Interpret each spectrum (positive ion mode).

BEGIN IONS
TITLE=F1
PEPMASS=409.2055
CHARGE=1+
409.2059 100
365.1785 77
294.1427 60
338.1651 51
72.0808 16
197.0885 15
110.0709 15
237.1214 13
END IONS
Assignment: C17H30N4NaO6+; most likely C17H30N4O6 as [M+Na]+. No structure assigned. Estimated probability 0.97. Elutes at 7.1 min. Collision energy 50.
Ranked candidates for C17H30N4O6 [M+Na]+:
CC(NC(=O)C1CCCN1C(=O)C(NC(=O)C(N)C(C)C)C(C)O)C(=O)O (in silico) (14%)
CC(C)C(NC(=O)C(N)C(C)O)C(=O)N1CCCC1C(=O)N(C)CC(=O)O (6%)
CC(NC(=O)C1CCCN1C(=O)C(NC(=O)C(N)C(C)O)C(C)C)C(=O)O (in silico) (4%)
none of these (76%)
Assigned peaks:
409.2059 = C17H30N4NaO6+ precursor
365.1785 = C15H26N4NaO5+ loss of C2H4O
294.1427 = C12H21N3NaO4+
237.1214 = C10H18N2NaO3+
197.0885 = C4H13N4O5+
110.0709 = C5H8N3+
72.0808 = C4H10N+

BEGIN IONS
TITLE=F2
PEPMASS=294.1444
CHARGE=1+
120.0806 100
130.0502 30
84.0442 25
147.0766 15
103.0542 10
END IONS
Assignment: C14H20N3O4+; most likely C14H19N3O4 as [M+H]+. No structure assigned. Likely class: Carboxylic acids and derivatives. Estimated probability 0.99. Elutes at 8.0 min. Collision energy 50.
Ranked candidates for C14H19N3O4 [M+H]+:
Phe-Gln, NC(=O)CCC(NC(=O)C(N)Cc1ccccc1)C(=O)O (35%)
none of these (65%)
Assigned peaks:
147.0766 = C5H11N2O3+
130.0502 = C5H8NO3+
120.0806 = C8H10N+
103.0542 = C8H7+
84.0442 = C4H6NO+

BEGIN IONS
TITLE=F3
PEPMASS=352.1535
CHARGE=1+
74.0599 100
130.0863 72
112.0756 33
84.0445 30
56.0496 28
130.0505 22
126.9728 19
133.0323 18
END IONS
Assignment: C13H26N3O6S+; most likely C13H25N3O6S as [M+H]+. No structure assigned. Estimated probability 0.92. Elutes at 8.5 min. Collision energy 50.
Ranked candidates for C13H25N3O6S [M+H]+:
Thr-Thr-Met, CSCCC(NC(=O)C(NC(=O)C(N)C(C)O)C(C)O)C(=O)O (49%)
none of these (51%)
Assigned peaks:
133.0323 = C5H9O2S+
130.0863 = C6H12NO2+
130.0505 = C5H8NO3+
126.9728 = C4HNO2S+•
112.0756 = C6H10NO+
84.0445 = C4H6NO+
74.0599 = C3H8NO+
56.0496 = C3H6N+

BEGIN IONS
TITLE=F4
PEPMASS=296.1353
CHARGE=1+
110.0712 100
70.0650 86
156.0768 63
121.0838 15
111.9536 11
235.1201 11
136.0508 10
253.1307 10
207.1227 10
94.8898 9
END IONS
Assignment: C12H18N5O4+; most likely C12H17N5O4 as [M+H]+. No structure assigned. Likely class: Carboxylic acids and derivatives. Estimated probability 0.96. Elutes at 8.8 min. Collision energy 50.
Ranked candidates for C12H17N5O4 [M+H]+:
NC(=O)N1CCCC1C(=O)NC(Cc1cnc[nH]1)C(=O)O (in silico) (14%)
none of these (86%)
Assigned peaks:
156.0768 = C6H10N3O2+
136.0508 = C6H6N3O+
110.0712 = C5H8N3+
70.0650 = C4H8N+

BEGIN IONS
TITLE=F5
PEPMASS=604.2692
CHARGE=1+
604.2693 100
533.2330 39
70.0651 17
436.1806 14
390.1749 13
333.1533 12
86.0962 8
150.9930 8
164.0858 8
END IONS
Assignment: C25H39N7NaO9+; most likely C25H39N7O9 as [M+Na]+. No structure assigned. Likely class: Polypeptides. Estimated probability 0.95. Elutes at 8.8 min. Collision energy 50.
Assigned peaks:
604.2693 = C25H39N7NaO9+ precursor
533.2330 = C22H34N6NaO8+ loss of C3H5NO
436.1806 = C17H27N5NaO7+
86.0962 = C5H12N+
70.0651 = C4H8N+

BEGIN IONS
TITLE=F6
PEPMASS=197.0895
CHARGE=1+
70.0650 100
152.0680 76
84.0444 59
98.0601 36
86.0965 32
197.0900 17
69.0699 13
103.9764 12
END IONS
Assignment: Composition C7H14N2NaO3+; not identified further. Another ion of the same compound would help confirm this. Estimated probability 0.94. Elutes at 8.9 min. Collision energy 50.
Assigned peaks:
197.0900 = C7H14N2NaO3+ precursor
152.0680 = C6H11NNaO2+ loss of CH3NO
98.0601 = C5H8NO+ loss of C2H6NNaO2
86.0965 = C5H12N+
84.0444 = C4H6NO+
70.0650 = C4H8N+
69.0699 = C5H9+

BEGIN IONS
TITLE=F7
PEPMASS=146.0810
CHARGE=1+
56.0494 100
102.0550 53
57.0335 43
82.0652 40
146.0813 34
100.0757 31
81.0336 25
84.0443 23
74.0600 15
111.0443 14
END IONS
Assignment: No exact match. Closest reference: threonine, CC(O)C(N)C(=O)O ([M+H]+ 120.0655), shifted by +26.0157 (+C2H2). Likely C6H11NO3, observed as [M+H]+. The formula is firmer than the structure. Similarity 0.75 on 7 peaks. Elutes at 9.3 min. Collision energy 50.
Assigned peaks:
146.0813 = C6H12NO3+ precursor
111.0443 = C6H7O2+ loss of H2O + NH3
102.0550 = C4H8NO2+ loss of C2H4O
100.0757 = C5H10NO+ loss of CH2O2
84.0443 = C4H6NO+ loss of C2H6O2
82.0652 = C5H8N+ loss of CH2O2 + H2O
74.0600 = C3H8NO+ loss of C3H4O2
57.0335 = C3H5O+ loss of C3H7NO2
56.0494 = C3H6N+ loss of C3H6O3

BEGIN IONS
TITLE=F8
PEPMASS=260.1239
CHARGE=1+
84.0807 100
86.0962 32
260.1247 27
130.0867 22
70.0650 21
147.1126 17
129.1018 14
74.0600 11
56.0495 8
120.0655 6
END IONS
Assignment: Composition C10H18N3O5+; not identified further. Likely class: Carboxylic acids and derivatives. Estimated probability 0.99. Elutes at 10.2 min. Collision energy 50.
Assigned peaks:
260.1247 = C10H18N3O5+ precursor
147.1126 = C6H15N2O2+
130.0867 = C6H12NO2+
129.1018 = C6H13N2O+
120.0655 = C4H10NO3+
86.0962 = C5H12N+
84.0807 = C5H10N+
74.0600 = C3H8NO+
70.0650 = C4H8N+
56.0495 = C3H6N+

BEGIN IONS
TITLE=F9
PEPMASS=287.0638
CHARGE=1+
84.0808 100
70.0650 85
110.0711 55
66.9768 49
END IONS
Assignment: C9H16KN2O6+; most likely C9H16N2O6 as [M+K]+. No structure assigned. Likely class: Carboxylic acids and derivatives. Another ion of the same compound would help confirm this. Estimated probability 0.92. Elutes at 11.7 min. Collision energy 50.
Assigned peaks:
84.0808 = C5H10N+
70.0650 = C4H8N+

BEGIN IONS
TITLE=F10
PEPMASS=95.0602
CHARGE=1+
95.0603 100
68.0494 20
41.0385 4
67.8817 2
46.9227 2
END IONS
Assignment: C5H7N2+; most likely C5H6N2 as [M+H]+. No structure assigned. Estimated probability 0.91. Elutes at 12.0 min. Collision energy 50.
Assigned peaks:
95.0603 = C5H7N2+ precursor
68.0494 = C4H6N+ loss of HCN
41.0385 = C3H5+ loss of C2H2N2

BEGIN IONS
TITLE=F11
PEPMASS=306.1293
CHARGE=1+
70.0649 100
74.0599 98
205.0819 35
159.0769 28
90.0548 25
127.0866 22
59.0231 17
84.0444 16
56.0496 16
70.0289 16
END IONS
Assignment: C11H20N3O7+; most likely C11H19N3O7 as [M+H]+. No structure assigned. Estimated probability 0.97. Elutes at 12.4 min. Collision energy 50.
Assigned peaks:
205.0819 = C7H13N2O5+
159.0769 = C6H11N2O3+
127.0866 = C6H11N2O+
90.0548 = C3H8NO2+
84.0444 = C4H6NO+
74.0599 = C3H8NO+
70.0649 = C4H8N+
70.0289 = C3H4NO+
56.0496 = C3H6N+

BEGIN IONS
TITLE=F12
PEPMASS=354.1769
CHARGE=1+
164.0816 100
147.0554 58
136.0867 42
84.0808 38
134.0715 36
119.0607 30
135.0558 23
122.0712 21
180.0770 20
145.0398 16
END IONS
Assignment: C15H24N5O5+; most likely C15H23N5O5 as [M+H]+. No structure assigned. Estimated probability 0.76. Elutes at 13.6 min. Collision energy 50.
Assigned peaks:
180.0770 = C8H10N3O2+
164.0816 = C8H10N3O+
147.0554 = C8H7N2O+
145.0398 = C8H5N2O+
136.0867 = C7H10N3+
135.0558 = C7H7N2O+
134.0715 = C7H8N3+
122.0712 = C6H8N3+
119.0607 = C7H7N2+
84.0808 = C5H10N+

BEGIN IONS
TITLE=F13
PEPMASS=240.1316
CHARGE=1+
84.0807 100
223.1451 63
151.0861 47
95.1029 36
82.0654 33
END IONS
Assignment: C9H19N3NaO3+; most likely C9H19N3O3 as [M+Na]+. No structure assigned. Another ion of the same compound would help confirm this. Estimated probability 0.92. Elutes at 13.9 min. Collision energy 50.
Assigned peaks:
151.0861 = C8H11N2O+ loss of CH8NNaO2
84.0807 = C5H10N+
82.0654 = C5H8N+

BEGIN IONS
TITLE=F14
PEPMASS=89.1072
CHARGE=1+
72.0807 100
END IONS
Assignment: C4H13N2+; most likely C4H12N2 as [M+H]+. No structure assigned. Likely class: Organonitrogen compounds. Estimated probability 0.93. Elutes at 14.6 min. Collision energy 50.
Ranked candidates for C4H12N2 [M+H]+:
Putrescine, NCCCCN (30%)
N-Ethylethylenediamine, CCNCCN (5%)
1,1-Dimethylethylenediamine, CN(C)CCN (4%)
none of these (61%)
Assigned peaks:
72.0807 = C4H10N+ loss of NH3

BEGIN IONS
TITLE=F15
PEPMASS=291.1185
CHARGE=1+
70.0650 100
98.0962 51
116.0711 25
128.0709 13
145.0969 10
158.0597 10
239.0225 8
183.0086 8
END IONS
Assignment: C11H19N2O7+ fits the precursor and fragments; [M+H]+ of C11H18N2O7. Structure not assigned. Elutes at 14.6 min. Collision energy 50.
Assigned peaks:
158.0597 = C10H8NO+
145.0969 = C6H13N2O2+
128.0709 = C6H10NO2+
116.0711 = C5H10NO2+
98.0962 = C6H12N+
70.0650 = C4H8N+

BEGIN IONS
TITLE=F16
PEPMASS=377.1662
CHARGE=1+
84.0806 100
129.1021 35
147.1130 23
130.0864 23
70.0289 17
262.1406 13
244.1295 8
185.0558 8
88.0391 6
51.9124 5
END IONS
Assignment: C14H25N4O8+; most likely C14H24N4O8 as [M+H]+. No structure assigned. Estimated probability 0.99. Elutes at 14.9 min. Collision energy 50.
Assigned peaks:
244.1295 = C10H18N3O4+
185.0558 = C7H9N2O4+
147.1130 = C6H15N2O2+
130.0864 = C6H12NO2+
129.1021 = C6H13N2O+
88.0391 = C3H6NO2+
84.0806 = C5H10N+
70.0289 = C3H4NO+

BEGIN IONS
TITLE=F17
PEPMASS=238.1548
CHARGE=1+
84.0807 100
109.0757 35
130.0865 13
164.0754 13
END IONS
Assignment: C12H20N3O2+; most likely C12H19N3O2 as [M+H]+. No structure assigned. Estimated probability 0.90. Elutes at 15.1 min. Collision energy 50.
Assigned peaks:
130.0865 = C6H12NO2+
109.0757 = C6H9N2+
84.0807 = C5H10N+

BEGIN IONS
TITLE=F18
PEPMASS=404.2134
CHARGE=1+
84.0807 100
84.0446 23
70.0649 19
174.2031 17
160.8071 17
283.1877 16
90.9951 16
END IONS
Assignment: Composition C16H30N5O7+; not identified further. Another ion of the same compound would help confirm this. Estimated probability 0.92. Elutes at 15.2 min. Collision energy 50.
Assigned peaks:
84.0807 = C5H10N+
84.0446 = C4H6NO+
70.0649 = C4H8N+

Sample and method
Organism: Escherichia coli
Mass spectrometer: Thermo Orbitrap Exploris 240
Time: 2 h
Material: culture supernatant
Dose: 4x MIC
Strain: clinical isolate
Data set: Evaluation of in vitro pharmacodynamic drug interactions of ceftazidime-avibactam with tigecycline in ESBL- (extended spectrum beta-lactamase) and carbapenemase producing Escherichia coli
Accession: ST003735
